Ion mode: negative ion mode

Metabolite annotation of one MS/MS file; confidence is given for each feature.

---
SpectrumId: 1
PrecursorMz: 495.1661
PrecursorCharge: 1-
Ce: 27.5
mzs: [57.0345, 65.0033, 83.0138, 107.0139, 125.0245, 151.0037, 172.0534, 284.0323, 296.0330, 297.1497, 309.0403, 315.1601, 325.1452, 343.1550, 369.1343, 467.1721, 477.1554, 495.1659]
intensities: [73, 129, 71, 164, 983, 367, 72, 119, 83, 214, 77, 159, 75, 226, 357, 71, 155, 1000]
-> Composition C27H27O9-; not identified further. Confidence 0.99.
Peak formulas, by exact mass: m/z 57.0345 C3H5O-; m/z 65.0033 C4HO-; m/z 83.0138 C4H3O2-; m/z 125.0245 C6H5O3-; m/z 284.0323 C15H8O6-•; m/z 297.1497 C19H21O3-; m/z 309.0403 C17H9O6-; m/z 315.1601 C19H23O4-; m/z 325.1452 C20H21O4-; m/z 343.1550 C20H23O5-; m/z 369.1343 C21H21O6-; m/z 467.1721 C26H27O8- (CO lost); m/z 477.1554 C27H25O8- (H2O lost); m/z 495.1659 C27H27O9- (precursor)

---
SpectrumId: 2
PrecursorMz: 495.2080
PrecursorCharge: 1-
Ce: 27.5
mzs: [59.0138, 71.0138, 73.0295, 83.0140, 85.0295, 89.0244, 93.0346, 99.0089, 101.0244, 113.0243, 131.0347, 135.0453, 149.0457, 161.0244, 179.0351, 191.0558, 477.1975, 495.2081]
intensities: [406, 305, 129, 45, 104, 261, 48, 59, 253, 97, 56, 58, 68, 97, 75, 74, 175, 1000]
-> Ion formula probably C21H35O13-. Confidence 0.84.
Peak formulas, by exact mass: m/z 59.0138 C2H3O2-; m/z 71.0138 C3H3O2-; m/z 73.0295 C3H5O2-; m/z 83.0140 C4H3O2-; m/z 85.0295 C4H5O2-; m/z 89.0244 C3H5O3-; m/z 93.0346 C6H5O-; m/z 99.0089 C4H3O3-; m/z 101.0244 C4H5O3-; m/z 113.0243 C5H5O3-; m/z 131.0347 C5H7O4-; m/z 135.0453 C8H7O2-; m/z 149.0457 C5H9O5-; m/z 161.0244 C9H5O3-; m/z 179.0351 C9H7O4-; m/z 191.0558 C7H11O6-; m/z 477.1975 C21H33O12- (H2O lost); m/z 495.2081 C21H35O13- (precursor)

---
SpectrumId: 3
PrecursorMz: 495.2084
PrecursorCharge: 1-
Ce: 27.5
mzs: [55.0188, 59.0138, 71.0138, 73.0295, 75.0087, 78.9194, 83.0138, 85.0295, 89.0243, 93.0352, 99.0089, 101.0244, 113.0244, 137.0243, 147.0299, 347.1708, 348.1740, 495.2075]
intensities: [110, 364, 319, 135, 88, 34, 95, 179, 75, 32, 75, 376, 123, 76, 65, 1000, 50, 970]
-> Likely formula C21H36O13 ([M-H]-, ion C21H35O13-). Confidence 0.95.
Peak formulas, by exact mass: m/z 55.0188 C3H3O-; m/z 59.0138 C2H3O2-; m/z 71.0138 C3H3O2-; m/z 73.0295 C3H5O2-; m/z 75.0087 C2H3O3-; m/z 83.0138 C4H3O2-; m/z 85.0295 C4H5O2-; m/z 89.0243 C3H5O3-; m/z 99.0089 C4H3O3-; m/z 101.0244 C4H5O3-; m/z 113.0244 C5H5O3-; m/z 137.0243 C7H5O3-; m/z 147.0299 C5H7O5-; m/z 347.1708 C16H27O8-; m/z 495.2075 C21H35O13- (precursor)

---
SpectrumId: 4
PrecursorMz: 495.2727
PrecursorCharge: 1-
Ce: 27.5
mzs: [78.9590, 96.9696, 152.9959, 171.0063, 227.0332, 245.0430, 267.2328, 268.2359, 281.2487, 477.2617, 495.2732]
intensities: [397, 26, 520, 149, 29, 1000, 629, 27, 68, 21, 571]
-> lysophosphatidylglycerol; LPG 17:1; C23H45O9P; [M-H]-.
Peak formulas, by exact mass: m/z 78.9590 O3P-; m/z 152.9959 C3H6O5P-; m/z 171.0063 C3H8O6P-; m/z 245.0430 C6H14O8P-; m/z 267.2328 C17H31O2-; m/z 495.2732 C23H44O9P- (precursor)

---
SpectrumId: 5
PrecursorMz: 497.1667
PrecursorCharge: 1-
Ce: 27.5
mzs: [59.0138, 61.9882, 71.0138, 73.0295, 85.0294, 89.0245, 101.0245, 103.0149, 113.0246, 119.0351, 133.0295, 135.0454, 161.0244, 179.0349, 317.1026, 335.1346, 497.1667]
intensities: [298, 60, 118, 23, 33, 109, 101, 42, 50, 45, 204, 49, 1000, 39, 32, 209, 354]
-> Composition C23H29O12-; not identified further. Confidence 1.00.
Peak formulas, by exact mass: m/z 59.0138 C2H3O2-; m/z 71.0138 C3H3O2-; m/z 89.0245 C3H5O3-; m/z 101.0245 C4H5O3-; m/z 113.0246 C5H5O3-; m/z 119.0351 C4H7O4-; m/z 133.0295 C8H5O2-; m/z 135.0454 C8H7O2-; m/z 161.0244 C9H5O3-; m/z 335.1346 C14H23O9-; m/z 497.1667 C23H29O12- (precursor)

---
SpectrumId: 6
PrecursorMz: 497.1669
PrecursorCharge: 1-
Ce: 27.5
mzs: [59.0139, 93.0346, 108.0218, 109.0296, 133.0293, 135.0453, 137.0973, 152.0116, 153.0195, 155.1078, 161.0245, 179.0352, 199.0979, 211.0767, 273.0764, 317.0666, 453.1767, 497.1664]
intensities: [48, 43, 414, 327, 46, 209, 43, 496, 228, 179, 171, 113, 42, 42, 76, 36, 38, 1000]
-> Likely formula C23H30O12 ([M-H]-, ion C23H29O12-). Confidence 0.96.
Peak formulas, by exact mass: m/z 59.0139 C2H3O2-; m/z 93.0346 C6H5O-; m/z 108.0218 C6H4O2-•; m/z 109.0296 C6H5O2-; m/z 133.0293 C8H5O2-; m/z 135.0453 C8H7O2-; m/z 137.0973 C9H13O-; m/z 152.0116 C7H4O4-•; m/z 153.0195 C7H5O4-; m/z 155.1078 C9H15O2-; m/z 161.0245 C9H5O3-; m/z 179.0352 C9H7O4-; m/z 199.0979 C10H15O4-; m/z 211.0767 C14H11O2-; m/z 273.0764 C15H13O5-; m/z 317.0666 C16H13O7-; m/z 453.1767 C22H29O10- (CO2 lost); m/z 497.1664 C23H29O12- (precursor)

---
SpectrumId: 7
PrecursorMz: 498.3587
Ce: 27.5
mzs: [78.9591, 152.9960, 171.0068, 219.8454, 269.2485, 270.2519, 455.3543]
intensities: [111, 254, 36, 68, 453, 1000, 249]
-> Not annotated.

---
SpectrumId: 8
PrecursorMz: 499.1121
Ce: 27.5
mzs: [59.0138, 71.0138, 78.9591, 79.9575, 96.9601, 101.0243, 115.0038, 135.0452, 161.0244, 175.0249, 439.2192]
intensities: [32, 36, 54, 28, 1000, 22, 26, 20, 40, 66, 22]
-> No annotation.

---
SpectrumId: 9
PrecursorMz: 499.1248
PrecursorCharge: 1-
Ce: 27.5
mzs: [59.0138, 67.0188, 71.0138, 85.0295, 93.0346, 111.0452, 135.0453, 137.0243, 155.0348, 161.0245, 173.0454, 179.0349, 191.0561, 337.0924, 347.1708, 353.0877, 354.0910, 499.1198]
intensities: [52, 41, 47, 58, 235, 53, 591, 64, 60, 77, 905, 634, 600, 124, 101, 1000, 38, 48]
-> Likely formula C25H24O11 ([M-H]-, ion C25H23O11-). Class: Organooxygen compounds. Confidence 0.97.
Candidates for C25H24O11 [M-H]-, with the chance of each: O=C(C=Cc1ccc(O)c(O)c1)OC1CC(O)(C(=O)O)CC(O)C1OC(=O)C=Cc1ccc(O)cc1 0.04; O=C(C=Cc1cccc(O)c1)OC1CC(O)(C(=O)O)CC(O)C1OC(=O)C=Cc1ccc(O)c(O)c1 0.04; O=C(C=Cc1ccc(O)cc1)OC1CC(O)(C(=O)O)CC(O)C1OC(=O)C=Cc1ccc(O)c(O)c1 (in silico) 0.04; O=C(C=Cc1ccc(O)cc1)OC1CC(O)(C(=O)O)CC(OC(=O)C=Cc2ccc(O)c(O)c2)C1O 0.04; something else 0.84
Peak formulas, by exact mass: m/z 59.0138 C2H3O2-; m/z 67.0188 C4H3O-; m/z 71.0138 C3H3O2-; m/z 85.0295 C4H5O2-; m/z 93.0346 C6H5O-; m/z 111.0452 C6H7O2-; m/z 135.0453 C8H7O2-; m/z 137.0243 C7H5O3-; m/z 155.0348 C7H7O4-; m/z 161.0245 C9H5O3-; m/z 173.0454 C7H9O5-; m/z 179.0349 C9H7O4-; m/z 191.0561 C7H11O6-; m/z 353.0877 C16H17O9-; m/z 499.1198 C25H23O11- (precursor)

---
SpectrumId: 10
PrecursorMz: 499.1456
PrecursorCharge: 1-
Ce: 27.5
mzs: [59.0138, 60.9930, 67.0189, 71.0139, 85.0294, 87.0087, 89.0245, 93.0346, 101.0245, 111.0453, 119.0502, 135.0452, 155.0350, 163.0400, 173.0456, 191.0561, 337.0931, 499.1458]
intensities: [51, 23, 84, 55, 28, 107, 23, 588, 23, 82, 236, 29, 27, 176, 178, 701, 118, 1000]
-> Likely formula C22H28O13 ([M-H]-, ion C22H27O13-). Confidence 1.00.
Peak formulas, by exact mass: m/z 59.0138 C2H3O2-; m/z 67.0189 C4H3O-; m/z 71.0139 C3H3O2-; m/z 87.0087 C3H3O3-; m/z 93.0346 C6H5O-; m/z 111.0453 C6H7O2-; m/z 119.0502 C8H7O-; m/z 135.0452 C8H7O2-; m/z 163.0400 C9H7O3-; m/z 173.0456 C7H9O5-; m/z 191.0561 C7H11O6-; m/z 337.0931 C16H17O8-; m/z 499.1458 C22H27O13- (precursor)

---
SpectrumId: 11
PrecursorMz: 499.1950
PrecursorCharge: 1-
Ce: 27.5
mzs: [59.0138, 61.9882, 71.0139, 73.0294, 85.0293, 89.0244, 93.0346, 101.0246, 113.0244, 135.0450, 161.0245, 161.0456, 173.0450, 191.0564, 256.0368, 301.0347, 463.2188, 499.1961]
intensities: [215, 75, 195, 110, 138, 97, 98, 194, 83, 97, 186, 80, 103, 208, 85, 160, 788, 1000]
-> Likely formula C21H36O11 ([M+Cl]-, ion C21H36ClO11-). Confidence 0.91.
Candidates for C21H36O11 [M+Cl]-, with the chance of each: CC12CCC(C(OC3OC(COC4OCC(O)(CO)C4O)C(O)C(O)C3O)C1)C(C)(C)O2 0.08; CC1(C)C2CC(OC3OC(COC4OCC(O)(CO)C4O)C(O)C(O)C3O)C1(C)CC2O 0.07; something else 0.85
Peak formulas, by exact mass: m/z 59.0138 C2H3O2-; m/z 71.0139 C3H3O2-; m/z 73.0294 C3H5O2-; m/z 85.0293 C4H5O2-; m/z 89.0244 C3H5O3-; m/z 93.0346 C6H5O-; m/z 101.0246 C4H5O3-; m/z 113.0244 C5H5O3-; m/z 135.0450 C8H7O2-; m/z 161.0245 C9H5O3-; m/z 161.0456 C6H9O5-; m/z 173.0450 C7H9O5-; m/z 191.0564 C7H11O6-; m/z 301.0347 C9H14ClO9-; m/z 463.2188 C21H35O11- (HCl lost); m/z 499.1961 C21H36ClO11- (precursor)

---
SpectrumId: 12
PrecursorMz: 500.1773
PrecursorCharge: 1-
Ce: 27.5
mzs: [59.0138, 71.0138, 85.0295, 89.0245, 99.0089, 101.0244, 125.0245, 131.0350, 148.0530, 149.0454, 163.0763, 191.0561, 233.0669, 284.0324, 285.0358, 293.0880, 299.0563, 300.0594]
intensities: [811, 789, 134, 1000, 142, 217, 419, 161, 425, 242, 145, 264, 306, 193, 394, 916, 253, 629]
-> Likely formula C21H29NO10 ([M+HCOO]-, ion C22H30NO12-). Confidence 0.90.
Peak formulas, by exact mass: m/z 59.0138 C2H3O2-; m/z 71.0138 C3H3O2-; m/z 85.0295 C4H5O2-; m/z 89.0245 C3H5O3-; m/z 99.0089 C4H3O3-; m/z 101.0244 C4H5O3-; m/z 125.0245 C6H5O3-; m/z 131.0350 C5H7O4-; m/z 148.0530 C9H8O2-•; m/z 149.0454 C5H9O5-; m/z 163.0763 C10H11O2-; m/z 191.0561 C7H11O6-; m/z 233.0669 C9H13O7-; m/z 293.0880 C11H17O9-

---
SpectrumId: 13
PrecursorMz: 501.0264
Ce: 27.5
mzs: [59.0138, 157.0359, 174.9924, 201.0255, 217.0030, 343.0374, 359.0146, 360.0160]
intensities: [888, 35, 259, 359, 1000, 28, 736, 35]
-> No confident match or formula.

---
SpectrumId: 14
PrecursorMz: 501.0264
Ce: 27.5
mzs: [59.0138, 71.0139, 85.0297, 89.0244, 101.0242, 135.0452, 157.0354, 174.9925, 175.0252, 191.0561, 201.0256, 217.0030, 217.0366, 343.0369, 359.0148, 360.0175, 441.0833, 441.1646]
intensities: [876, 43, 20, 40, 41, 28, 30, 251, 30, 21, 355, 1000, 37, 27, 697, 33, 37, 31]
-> No confident match or formula.

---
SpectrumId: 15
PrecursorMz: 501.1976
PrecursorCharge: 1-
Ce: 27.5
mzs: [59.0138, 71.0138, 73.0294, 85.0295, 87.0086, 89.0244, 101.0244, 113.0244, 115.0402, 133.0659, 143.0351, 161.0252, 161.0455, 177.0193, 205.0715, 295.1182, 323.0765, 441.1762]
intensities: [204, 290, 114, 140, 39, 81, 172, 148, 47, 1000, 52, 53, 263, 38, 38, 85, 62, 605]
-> Composition C23H33O12-; not identified further. Confidence 1.00.
Peak formulas, by exact mass: m/z 59.0138 C2H3O2-; m/z 71.0138 C3H3O2-; m/z 73.0294 C3H5O2-; m/z 85.0295 C4H5O2-; m/z 89.0244 C3H5O3-; m/z 101.0244 C4H5O3-; m/z 113.0244 C5H5O3-; m/z 115.0402 C5H7O3-; m/z 133.0659 C9H9O-; m/z 143.0351 C6H7O4-; m/z 161.0252 C9H5O3-; m/z 161.0455 C6H9O5-; m/z 441.1762 C21H29O10- (C2H4O2 lost)

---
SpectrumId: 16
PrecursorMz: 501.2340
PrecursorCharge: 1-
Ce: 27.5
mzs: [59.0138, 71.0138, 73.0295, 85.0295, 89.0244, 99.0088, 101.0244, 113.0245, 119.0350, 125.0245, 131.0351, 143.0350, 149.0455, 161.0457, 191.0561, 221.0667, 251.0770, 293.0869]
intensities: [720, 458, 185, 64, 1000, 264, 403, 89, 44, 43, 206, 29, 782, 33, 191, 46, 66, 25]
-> Likely formula C24H38O11 ([M-H]-, ion C24H37O11-). Confidence 0.99.
Candidates for C24H38O11 [M-H]-, with the chance of each: 3-Oxo-alpha-ionol 9-[apiosyl-(1->6)-glucoside], CC1=CC(=O)CC(C)(C)C1C=CC(C)OC1OC(COC2OCC(O)(CO)C2O)C(O)C(O)C1O 0.09; CC(=O)C=CC1=C(C)CC(OC2OC(COC3OCC(O)(CO)C3O)C(O)C(O)C2O)CC1(C)C 0.09; something else 0.82
Peak formulas, by exact mass: m/z 59.0138 C2H3O2-; m/z 71.0138 C3H3O2-; m/z 73.0295 C3H5O2-; m/z 85.0295 C4H5O2-; m/z 89.0244 C3H5O3-; m/z 99.0088 C4H3O3-; m/z 101.0244 C4H5O3-; m/z 113.0245 C5H5O3-; m/z 119.0350 C4H7O4-; m/z 125.0245 C6H5O3-; m/z 131.0351 C5H7O4-; m/z 149.0455 C5H9O5-; m/z 191.0561 C7H11O6-; m/z 221.0667 C8H13O7-; m/z 251.0770 C9H15O8-

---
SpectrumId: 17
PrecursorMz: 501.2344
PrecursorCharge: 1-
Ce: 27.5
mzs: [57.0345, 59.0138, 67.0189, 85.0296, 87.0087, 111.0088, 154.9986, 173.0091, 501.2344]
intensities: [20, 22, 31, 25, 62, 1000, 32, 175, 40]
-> Likely formula C24H38O11 ([M-H]-, ion C24H37O11-). Class: Carboxylic acids and derivatives. Confidence 0.96.
Peak formulas, by exact mass: m/z 87.0087 C3H3O3-; m/z 111.0088 C5H3O3-; m/z 173.0091 C6H5O6-; m/z 501.2344 C24H37O11- (precursor)

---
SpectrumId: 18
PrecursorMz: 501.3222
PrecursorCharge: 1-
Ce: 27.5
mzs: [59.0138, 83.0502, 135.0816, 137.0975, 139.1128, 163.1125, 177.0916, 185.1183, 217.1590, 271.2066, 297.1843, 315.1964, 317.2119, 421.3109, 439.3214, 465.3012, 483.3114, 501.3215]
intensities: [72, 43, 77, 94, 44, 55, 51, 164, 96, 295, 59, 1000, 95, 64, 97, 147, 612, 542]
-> Likely formula C30H46O6 ([M-H]-, ion C30H45O6-). Confidence 0.98.
Peak formulas, by exact mass: m/z 59.0138 C2H3O2-; m/z 83.0502 C5H7O-; m/z 135.0816 C9H11O-; m/z 137.0975 C9H13O-; m/z 139.1128 C9H15O-; m/z 163.1125 C11H15O-; m/z 177.0916 C11H13O2-; m/z 185.1183 C10H17O3-; m/z 271.2066 C19H27O-; m/z 315.1964 C20H27O3-; m/z 421.3109 C29H41O2- (CH4O4 lost); m/z 439.3214 C29H43O3- (CH2O3 lost); m/z 465.3012 C30H41O4- (2 H2O lost); m/z 483.3114 C30H43O5- (H2O lost); m/z 501.3215 C30H45O6- (precursor)

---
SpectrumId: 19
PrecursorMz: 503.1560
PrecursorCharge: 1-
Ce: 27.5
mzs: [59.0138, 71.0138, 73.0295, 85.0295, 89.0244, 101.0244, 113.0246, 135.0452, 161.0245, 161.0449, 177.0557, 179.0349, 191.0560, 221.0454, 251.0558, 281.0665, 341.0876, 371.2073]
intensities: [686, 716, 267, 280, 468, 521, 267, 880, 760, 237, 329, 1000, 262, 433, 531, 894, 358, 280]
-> Likely formula C25H28O11 ([M-H]-, ion C25H27O11-). Confidence 0.98.
Peak formulas, by exact mass: m/z 59.0138 C2H3O2-; m/z 71.0138 C3H3O2-; m/z 73.0295 C3H5O2-; m/z 85.0295 C4H5O2-; m/z 89.0244 C3H5O3-; m/z 101.0244 C4H5O3-; m/z 113.0246 C5H5O3-; m/z 135.0452 C8H7O2-; m/z 161.0245 C9H5O3-; m/z 161.0449 C6H9O5-; m/z 177.0557 C10H9O3-; m/z 179.0349 C9H7O4-; m/z 191.0560 C7H11O6-; m/z 221.0454 C11H9O5-; m/z 251.0558 C12H11O6-; m/z 281.0665 C13H13O7-; m/z 341.0876 C15H17O9-

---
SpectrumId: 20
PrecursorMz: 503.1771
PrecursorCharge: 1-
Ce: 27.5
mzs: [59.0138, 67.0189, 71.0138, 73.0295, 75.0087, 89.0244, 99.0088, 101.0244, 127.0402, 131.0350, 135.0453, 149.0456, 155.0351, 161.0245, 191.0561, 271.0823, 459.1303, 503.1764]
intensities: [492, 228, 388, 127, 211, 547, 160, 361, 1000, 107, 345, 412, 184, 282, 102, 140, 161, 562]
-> Composition C22H31O13-; not identified further. Confidence 1.00.
Peak formulas, by exact mass: m/z 59.0138 C2H3O2-; m/z 67.0189 C4H3O-; m/z 71.0138 C3H3O2-; m/z 73.0295 C3H5O2-; m/z 75.0087 C2H3O3-; m/z 89.0244 C3H5O3-; m/z 99.0088 C4H3O3-; m/z 101.0244 C4H5O3-; m/z 127.0402 C6H7O3-; m/z 131.0350 C5H7O4-; m/z 135.0453 C8H7O2-; m/z 149.0456 C5H9O5-; m/z 155.0351 C7H7O4-; m/z 161.0245 C9H5O3-; m/z 191.0561 C7H11O6-; m/z 271.0823 C12H15O7-; m/z 503.1764 C22H31O13- (precursor)

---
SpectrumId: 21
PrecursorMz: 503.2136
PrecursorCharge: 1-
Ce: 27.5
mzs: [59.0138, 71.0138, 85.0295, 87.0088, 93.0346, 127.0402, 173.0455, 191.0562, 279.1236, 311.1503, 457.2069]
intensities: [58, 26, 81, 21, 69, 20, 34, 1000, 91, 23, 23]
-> Likely formula C23H36O12 ([M-H]-, ion C23H35O12-). Confidence 0.73.
Peak formulas, by exact mass: m/z 59.0138 C2H3O2-; m/z 85.0295 C4H5O2-; m/z 93.0346 C6H5O-; m/z 191.0562 C7H11O6-; m/z 279.1236 C15H19O5-

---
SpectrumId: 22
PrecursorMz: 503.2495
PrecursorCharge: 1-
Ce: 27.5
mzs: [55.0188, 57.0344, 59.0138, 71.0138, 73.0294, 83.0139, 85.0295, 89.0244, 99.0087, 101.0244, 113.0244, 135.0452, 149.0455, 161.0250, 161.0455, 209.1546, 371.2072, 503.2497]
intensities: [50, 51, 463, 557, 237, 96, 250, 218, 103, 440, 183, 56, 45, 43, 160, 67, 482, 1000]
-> Level 3: related to the [M-H]- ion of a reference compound, CC1(C)C2CC=C(COC3OC(COC4OCC(O)(CO)C4O)C(O)C(O)C3O)C1C2, with +C3H6O (+58.0419 Da). So [M-H]- of C24H40O11.
Peak formulas, by exact mass: m/z 55.0188 C3H3O-; m/z 57.0344 C3H5O-; m/z 59.0138 C2H3O2-; m/z 71.0138 C3H3O2-; m/z 73.0294 C3H5O2-; m/z 83.0139 C4H3O2-; m/z 85.0295 C4H5O2-; m/z 89.0244 C3H5O3-; m/z 99.0087 C4H3O3-; m/z 101.0244 C4H5O3-; m/z 113.0244 C5H5O3-; m/z 149.0455 C5H9O5-; m/z 161.0455 C6H9O5-; m/z 209.1546 C13H21O2-; m/z 371.2072 C19H31O7-; m/z 503.2497 C24H39O11- (precursor)

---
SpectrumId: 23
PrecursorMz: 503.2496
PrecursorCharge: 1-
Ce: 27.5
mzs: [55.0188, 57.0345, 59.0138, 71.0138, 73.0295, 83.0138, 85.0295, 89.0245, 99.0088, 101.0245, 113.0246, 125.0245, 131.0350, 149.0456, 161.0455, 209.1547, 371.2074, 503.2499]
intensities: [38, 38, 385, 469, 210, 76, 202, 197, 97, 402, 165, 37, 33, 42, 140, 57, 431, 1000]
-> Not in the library, but it fragments like a known compound (CC1(C)C2CC=C(COC3OC(COC4OCC(O)(CO)C4O)C(O)C(O)C3O)C1C2) offset by +58.0419 = +C3H6O. So [M-H]- of C24H40O11.
Peak formulas, by exact mass: m/z 55.0188 C3H3O-; m/z 57.0345 C3H5O-; m/z 59.0138 C2H3O2-; m/z 71.0138 C3H3O2-; m/z 73.0295 C3H5O2-; m/z 83.0138 C4H3O2-; m/z 85.0295 C4H5O2-; m/z 89.0245 C3H5O3-; m/z 99.0088 C4H3O3-; m/z 101.0245 C4H5O3-; m/z 113.0246 C5H5O3-; m/z 125.0245 C6H5O3-; m/z 131.0350 C5H7O4-; m/z 149.0456 C5H9O5-; m/z 161.0455 C6H9O5-; m/z 209.1547 C13H21O2-; m/z 371.2074 C19H31O7-; m/z 503.2499 C24H39O11- (precursor)

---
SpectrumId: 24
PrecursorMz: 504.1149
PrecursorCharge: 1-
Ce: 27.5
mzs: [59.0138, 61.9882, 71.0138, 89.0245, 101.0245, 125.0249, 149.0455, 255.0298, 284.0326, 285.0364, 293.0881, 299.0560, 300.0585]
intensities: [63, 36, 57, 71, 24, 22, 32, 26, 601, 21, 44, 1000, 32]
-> Ion formula probably C23H22NO12-. Confidence 0.81.
Peak formulas, by exact mass: m/z 59.0138 C2H3O2-; m/z 71.0138 C3H3O2-; m/z 89.0245 C3H5O3-; m/z 284.0326 C15H8O6-•; m/z 299.0560 C16H11O6-

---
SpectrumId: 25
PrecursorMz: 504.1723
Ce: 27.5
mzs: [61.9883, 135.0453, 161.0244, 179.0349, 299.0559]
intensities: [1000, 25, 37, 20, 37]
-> No annotation.

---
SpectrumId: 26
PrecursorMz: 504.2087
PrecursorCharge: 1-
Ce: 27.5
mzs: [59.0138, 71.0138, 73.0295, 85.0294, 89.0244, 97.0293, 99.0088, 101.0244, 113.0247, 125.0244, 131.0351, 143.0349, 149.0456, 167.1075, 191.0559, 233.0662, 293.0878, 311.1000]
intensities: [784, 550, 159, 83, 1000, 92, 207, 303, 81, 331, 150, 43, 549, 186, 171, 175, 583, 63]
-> Ion formula probably C22H34NO12-. Confidence 0.64.
Peak formulas, by exact mass: m/z 59.0138 C2H3O2-; m/z 71.0138 C3H3O2-; m/z 73.0295 C3H5O2-; m/z 85.0294 C4H5O2-; m/z 89.0244 C3H5O3-; m/z 97.0293 C5H5O2-; m/z 99.0088 C4H3O3-; m/z 101.0244 C4H5O3-; m/z 113.0247 C5H5O3-; m/z 125.0244 C6H5O3-; m/z 131.0351 C5H7O4-; m/z 143.0349 C6H7O4-; m/z 149.0456 C5H9O5-; m/z 167.1075 C10H15O2-; m/z 191.0559 C7H11O6-; m/z 233.0662 C9H13O7-; m/z 293.0878 C11H17O9-; m/z 311.1000 C11H19O10-

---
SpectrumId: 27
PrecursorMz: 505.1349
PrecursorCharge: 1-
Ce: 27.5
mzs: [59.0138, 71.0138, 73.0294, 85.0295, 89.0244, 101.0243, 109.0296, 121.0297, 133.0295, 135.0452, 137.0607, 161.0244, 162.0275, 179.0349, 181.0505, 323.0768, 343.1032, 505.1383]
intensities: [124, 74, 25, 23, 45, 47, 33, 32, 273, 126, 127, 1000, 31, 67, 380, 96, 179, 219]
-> Likely formula C24H26O12 ([M-H]-, ion C24H25O12-). Confidence 0.98.
Peak formulas, by exact mass: m/z 59.0138 C2H3O2-; m/z 71.0138 C3H3O2-; m/z 89.0244 C3H5O3-; m/z 101.0243 C4H5O3-; m/z 133.0295 C8H5O2-; m/z 135.0452 C8H7O2-; m/z 137.0607 C8H9O2-; m/z 161.0244 C9H5O3-; m/z 179.0349 C9H7O4-; m/z 181.0505 C9H9O4-; m/z 343.1032 C15H19O9-; m/z 505.1383 C24H25O12- (precursor)

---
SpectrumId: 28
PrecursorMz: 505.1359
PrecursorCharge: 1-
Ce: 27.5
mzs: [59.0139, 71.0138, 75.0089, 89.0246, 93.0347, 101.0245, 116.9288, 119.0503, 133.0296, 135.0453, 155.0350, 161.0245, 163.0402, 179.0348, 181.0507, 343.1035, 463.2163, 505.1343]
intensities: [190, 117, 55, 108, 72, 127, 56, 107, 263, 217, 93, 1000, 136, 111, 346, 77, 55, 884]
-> Likely formula C24H26O12 ([M-H]-, ion C24H25O12-). Confidence 0.97.
Peak formulas, by exact mass: m/z 59.0139 C2H3O2-; m/z 71.0138 C3H3O2-; m/z 75.0089 C2H3O3-; m/z 89.0246 C3H5O3-; m/z 93.0347 C6H5O-; m/z 101.0245 C4H5O3-; m/z 119.0503 C8H7O-; m/z 133.0296 C8H5O2-; m/z 135.0453 C8H7O2-; m/z 155.0350 C7H7O4-; m/z 161.0245 C9H5O3-; m/z 163.0402 C9H7O3-; m/z 179.0348 C9H7O4-; m/z 181.0507 C9H9O4-; m/z 343.1035 C15H19O9-; m/z 505.1343 C24H25O12- (precursor)

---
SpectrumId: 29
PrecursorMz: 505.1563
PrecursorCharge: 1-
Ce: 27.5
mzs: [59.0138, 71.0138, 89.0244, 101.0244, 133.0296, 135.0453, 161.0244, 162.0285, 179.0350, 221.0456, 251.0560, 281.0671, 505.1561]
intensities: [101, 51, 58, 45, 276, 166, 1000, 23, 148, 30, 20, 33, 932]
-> Composition C21H29O14-; not identified further. Class: Fatty Acyls. Confidence 1.00.
Peak formulas, by exact mass: m/z 59.0138 C2H3O2-; m/z 71.0138 C3H3O2-; m/z 89.0244 C3H5O3-; m/z 101.0244 C4H5O3-; m/z 133.0296 C8H5O2-; m/z 135.0453 C8H7O2-; m/z 161.0244 C9H5O3-; m/z 179.0350 C9H7O4-; m/z 505.1561 C21H29O14- (precursor)
